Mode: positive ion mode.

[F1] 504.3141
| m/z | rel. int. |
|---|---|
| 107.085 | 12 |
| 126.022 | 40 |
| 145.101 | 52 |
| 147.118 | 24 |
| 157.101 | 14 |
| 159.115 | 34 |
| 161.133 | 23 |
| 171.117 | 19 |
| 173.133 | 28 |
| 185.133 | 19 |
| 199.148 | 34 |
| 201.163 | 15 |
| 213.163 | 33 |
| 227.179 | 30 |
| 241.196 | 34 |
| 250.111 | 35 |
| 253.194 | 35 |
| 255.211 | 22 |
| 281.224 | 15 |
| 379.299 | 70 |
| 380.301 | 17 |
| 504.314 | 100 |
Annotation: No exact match. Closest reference: FA 22:6 amide of taurine ([M+H]+ 436.2516), shifted by +68.0626 (+C5H8). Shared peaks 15, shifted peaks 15. Likely C29H45NO4S, observed as [M+H]+. Treat the relationship as a lead only. tR 4.7 min.
Annotated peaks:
504.314 C29H46NO4S+ precursor
379.299 C27H39O+
255.211 C19H27+
227.179 C17H23+
213.163 C16H21+
201.163 C15H21+
199.148 C15H19+
185.133 C14H17+
173.133 C13H17+
171.117 C13H15+
161.133 C12H17+
157.101 C12H13+
145.101 C11H13+
126.022 C2H8NO3S+
107.085 C8H11+

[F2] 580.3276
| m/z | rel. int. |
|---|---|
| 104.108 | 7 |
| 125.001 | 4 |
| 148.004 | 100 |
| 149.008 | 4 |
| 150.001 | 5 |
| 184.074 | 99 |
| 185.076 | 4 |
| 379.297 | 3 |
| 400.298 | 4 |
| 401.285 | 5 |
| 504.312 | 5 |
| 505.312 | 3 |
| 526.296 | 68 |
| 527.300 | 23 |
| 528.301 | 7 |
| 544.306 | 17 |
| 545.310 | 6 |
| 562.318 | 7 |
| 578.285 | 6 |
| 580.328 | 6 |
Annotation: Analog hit: (((3a,7a,14a)-3,7,14-trihydroxy-24-oxocholan-24-yl)amino)ethanesulfonic acid | CC(CCC(=O)NCCS(=O)(=O)O)C1CCC2(O)C3C(O)CC4CC(O)CCC4(C)C3CCC12C | [M+Na]+ | delta +42.0470 | +C3H6. (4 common, 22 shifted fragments) That gives C29H51NO7S ([M+Na]+). Treat the relationship as a lead only. tR 4.3 min.
Annotated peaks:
580.328 C29H51NNaO7S+ precursor
562.318 C29H49NNaO6S+ (loss of H2O)
505.312 C27H46NaO7+ (loss of C2H5NS)
504.312 C27H47NNaO4S+ (loss of C2H4O3)
401.285 C24H42NaOS+
379.297 C25H40NaO+

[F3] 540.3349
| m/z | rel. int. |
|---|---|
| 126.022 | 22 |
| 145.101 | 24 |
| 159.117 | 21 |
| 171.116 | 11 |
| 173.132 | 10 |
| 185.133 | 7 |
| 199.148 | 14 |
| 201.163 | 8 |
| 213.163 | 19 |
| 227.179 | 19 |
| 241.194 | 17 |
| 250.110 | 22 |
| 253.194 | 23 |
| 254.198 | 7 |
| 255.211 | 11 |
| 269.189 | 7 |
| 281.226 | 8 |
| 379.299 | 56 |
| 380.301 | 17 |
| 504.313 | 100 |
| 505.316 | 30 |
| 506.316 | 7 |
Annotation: The ion is C29H50NO6S+. Class: Steroids and steroid derivatives. tR 4.7 min.
Annotated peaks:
504.313 C29H46NO4S+ (loss of 2 H2O)
379.299 C27H39O+
281.226 C21H29+
255.211 C19H27+
253.194 C19H25+
250.110 C10H20NO4S+
241.194 C18H25+
227.179 C17H23+
201.163 C15H21+
199.148 C15H19+
185.133 C14H17+
173.132 C13H17+
171.116 C13H15+
159.117 C12H15+
145.101 C11H13+
126.022 C2H8NO3S+

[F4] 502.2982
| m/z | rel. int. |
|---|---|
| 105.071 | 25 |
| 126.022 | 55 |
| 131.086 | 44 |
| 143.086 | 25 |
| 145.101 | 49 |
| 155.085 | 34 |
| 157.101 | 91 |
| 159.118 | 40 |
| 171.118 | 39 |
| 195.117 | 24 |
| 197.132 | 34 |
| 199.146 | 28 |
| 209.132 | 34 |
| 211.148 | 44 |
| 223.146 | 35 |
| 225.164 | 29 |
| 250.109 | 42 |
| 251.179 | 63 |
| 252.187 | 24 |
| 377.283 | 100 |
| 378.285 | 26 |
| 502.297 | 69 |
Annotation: The ion is C29H44NO4S+. Another ion of the same compound would help confirm this. tR 5.1 min.
Annotated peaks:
502.297 C29H44NO4S+ precursor
377.283 C27H37O+
252.187 C19H24+•
251.179 C19H23+
225.164 C17H21+
211.148 C16H19+
209.132 C16H17+
197.132 C15H17+
195.117 C15H15+
171.118 C13H15+
157.101 C12H13+
155.085 C12H11+
145.101 C11H13+
143.086 C11H11+
131.086 C10H11+
126.022 C2H8NO3S+

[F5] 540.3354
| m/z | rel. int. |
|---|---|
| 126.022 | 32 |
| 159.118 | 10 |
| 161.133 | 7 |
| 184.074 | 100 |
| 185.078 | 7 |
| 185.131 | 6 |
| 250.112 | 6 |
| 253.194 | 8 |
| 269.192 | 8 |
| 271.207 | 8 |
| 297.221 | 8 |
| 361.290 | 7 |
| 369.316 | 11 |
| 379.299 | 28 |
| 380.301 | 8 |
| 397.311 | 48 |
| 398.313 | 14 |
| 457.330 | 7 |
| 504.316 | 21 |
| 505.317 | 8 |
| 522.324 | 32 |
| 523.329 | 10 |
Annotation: Level 4: C29H50NO6S+. tR 4.9 min.
Annotated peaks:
522.324 C29H48NO5S+ (loss of H2O)
504.316 C29H46NO4S+ (loss of 2 H2O)
457.330 C29H45O4+ (loss of H5NO2S)
397.311 C27H41O2+
379.299 C27H39O+
369.316 C26H41O+
361.290 C27H37+
297.221 C21H29O+
253.194 C19H25+
161.133 C12H17+
126.022 C2H8NO3S+

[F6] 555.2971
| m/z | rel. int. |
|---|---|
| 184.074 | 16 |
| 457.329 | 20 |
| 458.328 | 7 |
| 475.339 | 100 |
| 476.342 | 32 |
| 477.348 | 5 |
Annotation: C27H48NaO8S+; most likely C27H48O8S as [M+Na]+. No structure assigned. Class: Steroids and steroid derivatives. tR 4.3 min.
Annotated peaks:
475.339 C27H48NaO5+ (loss of SO3)
457.329 C27H46NaO4+ (loss of H2O4S)

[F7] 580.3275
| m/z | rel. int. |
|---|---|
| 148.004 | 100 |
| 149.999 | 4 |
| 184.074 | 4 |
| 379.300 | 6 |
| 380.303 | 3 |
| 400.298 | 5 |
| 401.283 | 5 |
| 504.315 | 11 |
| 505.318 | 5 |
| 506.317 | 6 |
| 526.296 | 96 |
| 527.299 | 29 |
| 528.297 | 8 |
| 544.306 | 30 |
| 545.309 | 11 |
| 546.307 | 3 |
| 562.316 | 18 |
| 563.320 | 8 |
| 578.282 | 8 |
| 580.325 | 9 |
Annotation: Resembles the [M+Na]+ spectrum of (((3a,7a,14a)-3,7,14-trihydroxy-24-oxocholan-24-yl)amino)ethanesulfonic acid (CC(CCC(=O)NCCS(=O)(=O)O)C1CCC2(O)C3C(O)CC4CC(O)CCC4(C)C3CCC12C, m/z 538.2809); the precursor differs by +C3H6. (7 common, 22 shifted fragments) So [M+Na]+ of C29H51NO7S. tR 4.7 min.
Annotated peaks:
580.325 C29H51NNaO7S+ precursor
562.316 C29H49NNaO6S+ (loss of H2O)
504.315 C29H46NO4S+ (loss of H5NaO3)
401.283 C24H42NaOS+

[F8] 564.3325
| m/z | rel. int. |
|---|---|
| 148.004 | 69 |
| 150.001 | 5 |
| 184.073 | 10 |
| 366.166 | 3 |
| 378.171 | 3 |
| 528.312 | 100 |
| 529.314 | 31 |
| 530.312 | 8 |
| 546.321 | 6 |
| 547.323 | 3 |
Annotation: C29H51NNaO6S+; most likely C29H51NO6S as [M+Na]+. No structure assigned. Class: Steroids and steroid derivatives. tR 5.3 min.
Annotated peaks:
546.321 C29H49NNaO5S+ (loss of H2O)
148.004 C2H7NNaO3S+
Candidates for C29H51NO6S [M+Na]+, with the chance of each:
0.30 3alpha,7alpha-dihydroxy-5beta-cholestan-26-oyl taurine, CC(CCCC(C)C1CCC2C3C(O)CC4CC(O)CCC4(C)C3CCC12C)C(=O)NCCS(=O)(=O)O
0.03 CC(CCCCCC(=O)NCCS(=O)(=O)O)C1CCC2C3CCC4CC(O)CCC4(C)C3CC(O)C12C (in silico)
0.67 not listed

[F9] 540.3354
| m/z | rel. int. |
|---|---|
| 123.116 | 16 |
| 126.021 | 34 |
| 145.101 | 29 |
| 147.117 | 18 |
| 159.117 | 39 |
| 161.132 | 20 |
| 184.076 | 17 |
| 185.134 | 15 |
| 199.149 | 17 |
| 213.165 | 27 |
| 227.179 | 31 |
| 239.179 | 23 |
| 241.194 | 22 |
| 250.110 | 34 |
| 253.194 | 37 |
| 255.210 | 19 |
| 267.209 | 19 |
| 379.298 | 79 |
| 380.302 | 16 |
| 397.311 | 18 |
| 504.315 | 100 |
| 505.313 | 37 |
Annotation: Level 3: related to the [M+H-H2O]+ ion of (((3a,7a,14a)-3,7,14-trihydroxy-24-oxocholan-24-yl)amino)ethanesulfonic acid, CC(CCC(=O)NCCS(=O)(=O)O)C1CCC2(O)C3C(O)CC4CC(O)CCC4(C)C3CCC12C, with +C3H6 (+42.0470 Da). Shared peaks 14, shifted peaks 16. That gives C29H50NO6S+. The formula is firmer than the structure. tR 4.3 min.
Annotated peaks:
504.315 C29H46NO4S+ (loss of 2 H2O)
379.298 C27H39O+
253.194 C19H25+
250.110 C10H20NO4S+
241.194 C18H25+
239.179 C18H23+
227.179 C17H23+
213.165 C16H21+
161.132 C12H17+
159.117 C12H15+
147.117 C11H15+
145.101 C11H13+
126.021 C2H8NO3S+

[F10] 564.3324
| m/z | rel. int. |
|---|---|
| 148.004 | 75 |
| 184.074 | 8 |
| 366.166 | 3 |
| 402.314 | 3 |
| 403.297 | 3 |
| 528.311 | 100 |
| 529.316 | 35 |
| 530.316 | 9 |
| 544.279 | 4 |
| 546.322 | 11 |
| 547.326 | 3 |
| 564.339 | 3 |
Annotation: C29H51NNaO6S+; most likely C29H51NO6S as [M+Na]+. No structure assigned. Class: Steroids and steroid derivatives. tR 5.2 min.
Annotated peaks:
564.339 C29H51NNaO6S+ precursor
546.322 C29H49NNaO5S+ (loss of H2O)
Candidates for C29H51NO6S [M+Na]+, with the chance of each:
0.30 3alpha,7alpha-dihydroxy-5beta-cholestan-26-oyl taurine, CC(CCCC(C)C1CCC2C3C(O)CC4CC(O)CCC4(C)C3CCC12C)C(=O)NCCS(=O)(=O)O
0.03 CC(CCCCCC(=O)NCCS(=O)(=O)O)C1CCC2C3CCC4CC(O)CCC4(C)C3CC(O)C12C (in silico)
0.67 not listed

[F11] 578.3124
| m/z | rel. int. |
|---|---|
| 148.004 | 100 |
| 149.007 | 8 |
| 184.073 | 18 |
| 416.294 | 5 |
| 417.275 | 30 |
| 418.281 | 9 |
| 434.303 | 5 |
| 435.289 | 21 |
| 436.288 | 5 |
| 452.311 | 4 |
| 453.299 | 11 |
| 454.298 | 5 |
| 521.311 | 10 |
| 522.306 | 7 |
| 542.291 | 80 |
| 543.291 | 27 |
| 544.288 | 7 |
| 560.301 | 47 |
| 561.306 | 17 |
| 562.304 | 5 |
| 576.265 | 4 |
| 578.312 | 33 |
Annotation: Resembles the [M+Na]+ spectrum of Taurodeoxycholic acid (CC(CCC(=O)NCCS(=O)(=O)O)C1CCC2C3CCC4CC(O)CCC4(C)C3CC(O)C12C, m/z 522.2860); the precursor differs by +C3H4O. (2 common, 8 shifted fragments) Ion C29H49NNaO7S+, neutral C29H49NO7S. The scaffold is a hypothesis. tR 4.5 min.
Annotated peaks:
578.312 C29H49NNaO7S+ precursor
560.301 C29H47NNaO6S+ (loss of H2O)
453.299 C24H46NaO4S+
435.289 C24H44NaO3S+

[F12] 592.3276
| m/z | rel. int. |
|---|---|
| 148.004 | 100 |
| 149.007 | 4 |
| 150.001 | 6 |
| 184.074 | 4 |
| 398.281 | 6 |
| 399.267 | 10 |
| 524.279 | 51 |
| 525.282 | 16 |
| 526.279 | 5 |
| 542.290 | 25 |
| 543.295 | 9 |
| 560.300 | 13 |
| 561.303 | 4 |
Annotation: The ion is C30H51NNaO7S+. Another ion of the same compound would help confirm this. tR 5.1 min.
Annotated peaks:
560.300 C29H47NNaO6S+ (loss of CH4O)
526.279 C25H45NNaO7S+ (loss of C5H6)

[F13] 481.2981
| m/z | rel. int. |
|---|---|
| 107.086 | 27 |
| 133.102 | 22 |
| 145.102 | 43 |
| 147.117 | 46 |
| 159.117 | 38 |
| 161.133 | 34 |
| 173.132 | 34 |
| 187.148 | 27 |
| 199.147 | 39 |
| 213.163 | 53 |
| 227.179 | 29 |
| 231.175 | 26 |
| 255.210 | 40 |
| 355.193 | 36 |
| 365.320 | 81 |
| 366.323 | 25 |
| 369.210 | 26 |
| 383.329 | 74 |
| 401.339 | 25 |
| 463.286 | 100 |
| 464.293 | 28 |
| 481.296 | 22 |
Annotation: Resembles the [M+H-2H2O]+ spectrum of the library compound (CC(CCCC(C)(O)COS(=O)(=O)O)C1CCC2C3C(O)CC4CC(O)CCC4(C)C3CC(O)C12C, m/z 497.2931); the precursor differs by -O. 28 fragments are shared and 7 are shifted. That gives C27H45O5S+. The scaffold is a hypothesis. tR 5.2 min.
Annotated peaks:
481.296 C27H45O5S+ precursor
463.286 C27H43O4S+ (loss of H2O)
383.329 C27H43O+ (loss of H2O4S)
255.210 C19H27+
227.179 C17H23+
213.163 C16H21+
187.148 C14H19+
173.132 C13H17+
161.133 C12H17+
159.117 C12H15+
147.117 C11H15+
145.102 C11H13+
133.102 C10H13+
107.086 C8H11+

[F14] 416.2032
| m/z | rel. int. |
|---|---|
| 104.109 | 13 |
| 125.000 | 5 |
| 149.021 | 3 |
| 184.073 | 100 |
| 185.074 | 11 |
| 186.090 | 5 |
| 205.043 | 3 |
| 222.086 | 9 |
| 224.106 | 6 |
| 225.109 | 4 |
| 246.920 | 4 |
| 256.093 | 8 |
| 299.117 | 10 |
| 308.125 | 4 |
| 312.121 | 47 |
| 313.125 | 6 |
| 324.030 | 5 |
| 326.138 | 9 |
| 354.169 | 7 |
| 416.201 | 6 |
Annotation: Not annotated. tR 2.7 min.

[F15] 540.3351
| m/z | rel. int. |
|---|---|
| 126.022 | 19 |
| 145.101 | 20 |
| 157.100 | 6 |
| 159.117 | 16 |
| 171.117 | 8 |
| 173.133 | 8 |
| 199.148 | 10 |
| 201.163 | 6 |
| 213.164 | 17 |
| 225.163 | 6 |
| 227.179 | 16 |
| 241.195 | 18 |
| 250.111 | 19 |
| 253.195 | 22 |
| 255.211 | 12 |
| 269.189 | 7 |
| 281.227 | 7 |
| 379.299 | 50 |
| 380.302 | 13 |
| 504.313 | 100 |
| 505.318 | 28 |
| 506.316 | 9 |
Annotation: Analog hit: (((3a,7a,14a)-3,7,14-trihydroxy-24-oxocholan-24-yl)amino)ethanesulfonic acid | CC(CCC(=O)NCCS(=O)(=O)O)C1CCC2(O)C3C(O)CC4CC(O)CCC4(C)C3CCC12C | [M+H-H2O]+ | delta +42.0470 | +C3H6. 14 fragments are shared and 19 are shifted. That gives C29H50NO6S+. Treat the relationship as a lead only. tR 4.6 min.
Annotated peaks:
504.313 C29H46NO4S+ (loss of 2 H2O)
379.299 C27H39O+
281.227 C21H29+
269.189 C19H25O+
255.211 C19H27+
253.195 C19H25+
250.111 C10H20NO4S+
241.195 C18H25+
227.179 C17H23+
225.163 C17H21+
213.164 C16H21+
201.163 C15H21+
199.148 C15H19+
173.133 C13H17+
171.117 C13H15+
159.117 C12H15+
157.100 C12H13+
145.101 C11H13+
126.022 C2H8NO3S+

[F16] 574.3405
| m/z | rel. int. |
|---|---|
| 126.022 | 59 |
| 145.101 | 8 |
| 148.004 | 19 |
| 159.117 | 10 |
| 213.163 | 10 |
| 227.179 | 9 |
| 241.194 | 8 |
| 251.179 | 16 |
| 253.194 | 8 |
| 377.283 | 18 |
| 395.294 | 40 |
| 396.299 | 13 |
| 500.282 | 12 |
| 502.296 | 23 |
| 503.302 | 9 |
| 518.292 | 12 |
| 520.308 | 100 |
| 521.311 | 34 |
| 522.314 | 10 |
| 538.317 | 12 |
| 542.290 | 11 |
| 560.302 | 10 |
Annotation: C29H51NO8S, [M+H]+: CC(CCC(O)C(C)C(=O)NCCS(=O)(=O)O)C1CCC2C3C(O)CC4CC(O)CCC4(C)C3CC(O)C12C or an isomer (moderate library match). tR 4.4 min.
Annotated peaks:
520.308 C29H46NO5S+ (loss of 3 H2O)
502.296 C26H46O7S+•
395.294 C27H39O2+
377.283 C27H37O+
253.194 C19H25+
227.179 C17H23+
213.163 C16H21+
159.117 C12H15+
145.101 C11H13+
126.022 C2H8NO3S+

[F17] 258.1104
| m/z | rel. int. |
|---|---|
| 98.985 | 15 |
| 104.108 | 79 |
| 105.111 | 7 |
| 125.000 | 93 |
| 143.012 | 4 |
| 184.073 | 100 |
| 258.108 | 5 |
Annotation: Putatively Glycero-3-phosphocholine (C8H20NO6P, [M+H]+): C[N+](C)(C)CCOP(=O)([O-])OCC(O)CO. tR 0.3 min.
Annotated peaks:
258.108 C8H21NO6P+ precursor
125.000 C2H6O4P+
104.108 C5H14NO+ choline
98.985 H4O4P+

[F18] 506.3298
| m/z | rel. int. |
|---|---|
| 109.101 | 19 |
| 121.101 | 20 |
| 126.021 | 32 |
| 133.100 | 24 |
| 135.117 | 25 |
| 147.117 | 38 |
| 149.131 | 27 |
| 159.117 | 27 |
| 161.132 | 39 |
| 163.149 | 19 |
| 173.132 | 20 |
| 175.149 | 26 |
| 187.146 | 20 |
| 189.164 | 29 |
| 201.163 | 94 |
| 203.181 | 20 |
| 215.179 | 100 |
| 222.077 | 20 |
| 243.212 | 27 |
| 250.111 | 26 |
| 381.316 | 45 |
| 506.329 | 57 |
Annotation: The ion is C29H48NO4S+. Class: Steroids and steroid derivatives. tR 5.3 min.
Annotated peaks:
506.329 C29H48NO4S+ precursor
381.316 C27H41O+
250.111 C10H20NO4S+
222.077 C11H12NO4+
215.179 C16H23+
201.163 C15H21+
189.164 C14H21+
175.149 C13H19+
173.132 C13H17+
163.149 C12H19+
161.132 C12H17+
159.117 C12H15+
147.117 C11H15+
135.117 C10H15+
126.021 C2H8NO3S+
121.101 C9H13+
109.101 C8H13+

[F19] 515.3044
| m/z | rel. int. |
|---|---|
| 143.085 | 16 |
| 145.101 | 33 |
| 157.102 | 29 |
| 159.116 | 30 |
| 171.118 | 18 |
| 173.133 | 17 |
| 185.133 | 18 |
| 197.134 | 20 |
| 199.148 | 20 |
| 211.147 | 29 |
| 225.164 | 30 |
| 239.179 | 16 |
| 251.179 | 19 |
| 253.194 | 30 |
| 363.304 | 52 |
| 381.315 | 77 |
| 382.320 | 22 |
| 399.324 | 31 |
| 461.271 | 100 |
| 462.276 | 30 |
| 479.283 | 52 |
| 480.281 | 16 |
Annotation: The ion is C27H47O7S+. Class: Steroids and steroid derivatives. tR 4.3 min.
Annotated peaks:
479.283 C27H43O5S+ (loss of 2 H2O)
461.271 C27H41O4S+ (loss of 3 H2O)
253.194 C19H25+
251.179 C19H23+
239.179 C18H23+
225.164 C17H21+
211.147 C16H19+
199.148 C15H19+
185.133 C14H17+
173.133 C13H17+
157.102 C12H13+
145.101 C11H13+
143.085 C11H11+

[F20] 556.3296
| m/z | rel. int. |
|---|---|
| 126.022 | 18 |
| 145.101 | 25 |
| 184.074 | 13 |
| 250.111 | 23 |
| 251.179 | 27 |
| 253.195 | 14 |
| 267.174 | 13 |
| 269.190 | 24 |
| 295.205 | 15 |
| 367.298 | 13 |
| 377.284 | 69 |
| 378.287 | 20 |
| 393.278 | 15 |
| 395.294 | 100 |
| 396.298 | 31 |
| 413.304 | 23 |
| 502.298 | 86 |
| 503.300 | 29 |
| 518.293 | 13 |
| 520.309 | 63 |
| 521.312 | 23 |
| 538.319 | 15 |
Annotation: The ion is C29H50NO7S+. Class: Steroids and steroid derivatives. tR 4.4 min.
Annotated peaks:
538.319 C29H48NO6S+ (loss of H2O)
520.309 C29H46NO5S+ (loss of 2 H2O)
502.298 C29H44NO4S+ (loss of 3 H2O)
413.304 C27H41O3+
395.294 C27H39O2+
393.278 C27H37O2+
377.284 C27H37O+
367.298 C26H39O+
295.205 C21H27O+
269.190 C19H25O+
267.174 C19H23O+
253.195 C19H25+
251.179 C19H23+
250.111 C10H20NO4S+
145.101 C11H13+
126.022 C2H8NO3S+

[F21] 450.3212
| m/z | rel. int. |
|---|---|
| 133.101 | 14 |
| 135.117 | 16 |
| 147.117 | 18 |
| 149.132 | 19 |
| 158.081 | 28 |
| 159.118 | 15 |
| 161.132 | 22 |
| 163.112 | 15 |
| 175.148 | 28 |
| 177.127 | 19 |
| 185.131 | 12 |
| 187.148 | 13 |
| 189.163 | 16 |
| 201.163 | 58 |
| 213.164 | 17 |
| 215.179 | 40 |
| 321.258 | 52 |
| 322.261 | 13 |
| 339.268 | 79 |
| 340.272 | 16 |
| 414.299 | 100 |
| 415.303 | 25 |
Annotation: [M+H]+ of Glycoursodeoxycholic acid (C26H43NO5); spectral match. CC(CCC(=O)NCC(=O)O)C1CCC2C3C(O)CC4CC(O)CCC4(C)C3CCC12C The spectrum does not separate it from glycodeoxycholic acid (CC(CCC(=O)NCC(=O)O)C1CCC2C3CCC4CC(O)CCC4(C)C3CC(O)C12C). Compound class: Lipids and lipid-like molecules / Steroids and steroid derivatives. tR 5.0 min.
Annotated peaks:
414.299 C26H40NO3+ (loss of 2 H2O)
339.268 C24H35O+
321.258 C24H33+
215.179 C16H23+
213.164 C16H21+
201.163 C15H21+
189.163 C14H21+
187.148 C14H19+
177.127 C12H17O+
175.148 C13H19+
163.112 C11H15O+
161.132 C12H17+
158.081 C7H12NO3+
149.132 C11H17+
147.117 C11H15+
135.117 C10H15+
133.101 C10H13+

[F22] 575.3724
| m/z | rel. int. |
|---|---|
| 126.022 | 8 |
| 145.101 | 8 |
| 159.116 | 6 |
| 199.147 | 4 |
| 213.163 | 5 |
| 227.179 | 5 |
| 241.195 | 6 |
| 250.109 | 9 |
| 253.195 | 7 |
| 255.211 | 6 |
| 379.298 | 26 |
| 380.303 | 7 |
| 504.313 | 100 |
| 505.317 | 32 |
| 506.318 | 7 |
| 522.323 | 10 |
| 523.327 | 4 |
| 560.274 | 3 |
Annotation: C29H55N2O7S+; most likely C29H51NO7S as [M+NH4]+. No structure assigned. Class: Steroids and steroid derivatives. tR 4.7 min.
Annotated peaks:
504.313 C29H46NO4S+ (loss of H9NO3)
255.211 C19H27+
253.195 C19H25+
241.195 C18H25+
227.179 C17H23+
159.116 C12H15+
145.101 C11H13+
126.022 C2H8NO3S+
Candidates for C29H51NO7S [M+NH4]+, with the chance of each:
0.47 CC(CCCC(C)C1CCC2C3C(O)CC4CC(O)CCC4(C)C3CC(O)C12C)C(=O)NCCS(=O)(=O)O
0.53 not listed

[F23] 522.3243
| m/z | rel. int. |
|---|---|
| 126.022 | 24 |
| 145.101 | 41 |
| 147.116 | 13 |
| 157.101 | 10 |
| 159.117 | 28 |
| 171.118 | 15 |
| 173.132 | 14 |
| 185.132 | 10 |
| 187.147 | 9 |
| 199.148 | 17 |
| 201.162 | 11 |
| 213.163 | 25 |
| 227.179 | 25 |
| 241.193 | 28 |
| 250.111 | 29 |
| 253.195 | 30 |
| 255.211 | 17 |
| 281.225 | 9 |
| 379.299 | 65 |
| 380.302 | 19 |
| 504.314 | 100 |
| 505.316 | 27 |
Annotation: Level 3: related to the [M+H-2H2O]+ ion of Taurocholic acid, CC(CCC(=O)NCCS(=O)(=O)O)C1CCC2C3C(O)CC4CC(O)CCC4(C)C3CC(O)C12C, with +C3H6 (+42.0470 Da). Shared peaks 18, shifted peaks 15. That gives C29H48NO5S+. The scaffold is a hypothesis. tR 4.6 min.
Annotated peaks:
504.314 C29H46NO4S+ (loss of H2O)
379.299 C27H39O+
281.225 C21H29+
255.211 C19H27+
253.195 C19H25+
250.111 C10H20NO4S+
227.179 C17H23+
213.163 C16H21+
199.148 C15H19+
187.147 C14H19+
185.132 C14H17+
173.132 C13H17+
171.118 C13H15+
159.117 C12H15+
157.101 C12H13+
147.116 C11H15+
145.101 C11H13+
126.022 C2H8NO3S+

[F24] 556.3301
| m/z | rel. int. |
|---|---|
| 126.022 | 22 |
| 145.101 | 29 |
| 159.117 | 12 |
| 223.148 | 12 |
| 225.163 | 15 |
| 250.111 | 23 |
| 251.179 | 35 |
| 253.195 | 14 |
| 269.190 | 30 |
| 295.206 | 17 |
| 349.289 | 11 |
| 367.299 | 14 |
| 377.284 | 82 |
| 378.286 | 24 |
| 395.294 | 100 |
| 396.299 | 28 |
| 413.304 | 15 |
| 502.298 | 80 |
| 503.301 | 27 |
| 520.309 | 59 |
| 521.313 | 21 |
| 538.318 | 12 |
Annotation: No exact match. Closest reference: a known compound, CC(CCC(=O)NCCS(=O)(=O)O)C1CCC2C3C(O)CC4CC(=O)CCC4(C)C3CC(O)C12C ([M+H]+ 514.2833), shifted by +42.0470 (+C3H6). (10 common, 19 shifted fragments) Likely C29H49NO7S, observed as [M+H]+. The formula is firmer than the structure. tR 4.5 min.
Annotated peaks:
520.309 C29H46NO5S+ (loss of 2 H2O)
502.298 C29H44NO4S+ (loss of 3 H2O)
395.294 C27H39O2+
377.284 C27H37O+
295.206 C21H27O+
269.190 C19H25O+
253.195 C19H25+
251.179 C19H23+
250.111 C10H20NO4S+
225.163 C17H21+
223.148 C17H19+
159.117 C12H15+
145.101 C11H13+
126.022 C2H8NO3S+

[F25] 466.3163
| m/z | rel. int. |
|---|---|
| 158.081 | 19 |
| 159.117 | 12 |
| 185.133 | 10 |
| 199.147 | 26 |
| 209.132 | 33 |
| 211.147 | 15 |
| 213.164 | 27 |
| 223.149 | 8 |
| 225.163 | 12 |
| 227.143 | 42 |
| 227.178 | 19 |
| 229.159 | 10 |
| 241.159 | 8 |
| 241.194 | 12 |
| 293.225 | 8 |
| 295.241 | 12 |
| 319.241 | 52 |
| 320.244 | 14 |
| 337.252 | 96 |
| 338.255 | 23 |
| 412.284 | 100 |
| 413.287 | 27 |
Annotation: Neutral formula C26H43NO6 ([M+H]+); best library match glycocholic acid, SMILES CC(CCC(=O)NCC(=O)O)C1CCC2C3C(O)CC4CC(O)CCC4(C)C3CC(O)C12C. The isomer glycohyocholic acid (CC(CCC(=O)NCC(=O)O)C1CCC2C3C(O)C(O)C4CC(O)CCC4(C)C3CCC12C) fits about as well. Belongs to Lipids and lipid-like molecules > Steroids and steroid derivatives. tR 4.5 min.
Annotated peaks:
412.284 C26H38NO3+ (loss of 3 H2O)
337.252 C24H33O+
319.241 C24H31+
241.159 C17H21O+
229.159 C16H21O+
227.143 C16H19O+
225.163 C17H21+
223.149 C17H19+
213.164 C16H21+
211.147 C16H19+
209.132 C16H17+
199.147 C15H19+
185.133 C14H17+
159.117 C12H15+
158.081 C7H12NO3+

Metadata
Source given for the study: Chordata
Acquired on: maXis
Method: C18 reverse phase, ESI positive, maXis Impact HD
Material: feces (bile acid extract)
Extract: methanol (100%)
Health: no disease reported
Animal group: reptile
Study: TEST Bile Acids
MassIVE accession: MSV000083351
